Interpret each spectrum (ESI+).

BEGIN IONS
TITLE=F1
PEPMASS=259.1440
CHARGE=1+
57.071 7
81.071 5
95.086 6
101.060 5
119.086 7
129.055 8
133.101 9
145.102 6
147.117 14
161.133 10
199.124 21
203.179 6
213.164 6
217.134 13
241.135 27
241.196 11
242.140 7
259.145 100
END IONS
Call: Best ion formula, uncertain: C15H19N2O2+. (p = 0.72). Elutes at 13.9 min.
Peaks: 57.071 C4H9+ | 81.071 C6H9+ | 95.086 C7H11+ | 101.060 C5H9O2+ | 119.086 C9H11+ | 133.101 C10H13+ | 145.102 C11H13+ | 147.117 C11H15+ | 161.133 C12H17+ loss of C3H2N2O2 | 199.124 C13H15N2+ loss of C2H4O2 | 217.134 C13H17N2O+ loss of C2H2O | 241.135 C15H17N2O+ loss of H2O | 259.145 C15H19N2O2+ precursor

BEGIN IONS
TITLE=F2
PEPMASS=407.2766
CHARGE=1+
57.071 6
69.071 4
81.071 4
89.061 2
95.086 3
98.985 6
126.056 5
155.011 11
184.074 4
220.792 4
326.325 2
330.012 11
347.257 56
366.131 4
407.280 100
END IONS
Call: The ion is C22H40NaO5+. Another ion of the same compound would help confirm this. (p = 0.94). Elutes at 13.9 min.
Peaks: 57.071 C4H9+ | 69.071 C5H9+ | 81.071 C6H9+ | 95.086 C7H11+ | 347.257 C20H36NaO3+ loss of C2H4O2 | 407.280 C22H40NaO5+ precursor

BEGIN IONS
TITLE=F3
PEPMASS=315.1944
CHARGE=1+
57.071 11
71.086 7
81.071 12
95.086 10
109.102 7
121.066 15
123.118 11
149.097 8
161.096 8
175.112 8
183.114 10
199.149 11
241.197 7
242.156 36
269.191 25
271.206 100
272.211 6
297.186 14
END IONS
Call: The ion is C20H27O3+. (p = 0.99). Elutes at 13.9 min.
Peaks: 57.071 C4H9+ | 71.086 C5H11+ | 81.071 C6H9+ | 95.086 C7H11+ | 109.102 C8H13+ | 121.066 C8H9O+ | 123.118 C9H15+ | 149.097 C10H13O+ | 161.096 C11H13O+ | 175.112 C12H15O+ | 199.149 C15H19+ | 241.197 C18H25+ loss of C2H2O3 | 269.191 C19H25O+ loss of CH2O2 | 271.206 C19H27O+ loss of CO2 | 297.186 C20H25O2+ loss of H2O

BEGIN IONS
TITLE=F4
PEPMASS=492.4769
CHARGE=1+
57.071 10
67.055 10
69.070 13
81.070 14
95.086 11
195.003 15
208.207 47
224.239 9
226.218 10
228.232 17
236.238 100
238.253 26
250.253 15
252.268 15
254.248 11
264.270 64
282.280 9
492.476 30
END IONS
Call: The ion is C32H62NO2+. (p = 1.00). Elutes at 13.9 min.
Peaks: 57.071 C4H9+ | 67.055 C5H7+ | 69.070 C5H9+ | 81.070 C6H9+ | 95.086 C7H11+ | 208.207 C14H26N+ | 226.218 C14H28NO+ | 236.238 C16H30N+ | 238.253 C16H32N+ | 254.248 C16H32NO+ | 264.270 C18H34N+ | 282.280 C18H36NO+ | 492.476 C32H62NO2+ precursor

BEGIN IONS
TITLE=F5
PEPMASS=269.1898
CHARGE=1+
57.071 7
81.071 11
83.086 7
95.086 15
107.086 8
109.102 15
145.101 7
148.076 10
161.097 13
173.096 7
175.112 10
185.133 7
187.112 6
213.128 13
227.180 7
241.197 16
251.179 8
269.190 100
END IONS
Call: The ion is C19H25O+. (p = 1.00). Elutes at 13.9 min.
Peaks: 57.071 C4H9+ | 81.071 C6H9+ | 83.086 C6H11+ | 95.086 C7H11+ | 107.086 C8H11+ | 109.102 C8H13+ | 145.101 C11H13+ | 161.097 C11H13O+ | 173.096 C12H13O+ loss of C7H12 | 175.112 C12H15O+ loss of C7H10 | 185.133 C14H17+ loss of C5H8O | 187.112 C13H15O+ loss of C6H10 | 213.128 C15H17O+ loss of C4H8 | 227.180 C17H23+ loss of C2H2O | 241.197 C18H25+ loss of CO | 269.190 C19H25O+ precursor

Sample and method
Source given for the study: cereal vinegar sediment (food)
Acquired on: Q Exactive HF-X
Material: cereal vinegar sediment
Extract: 80% methanol
Method: positive mode, HSS T3, Q Exactive HF-X
Data set: LC-MS raw data for cereal vinegar sediments
Accession: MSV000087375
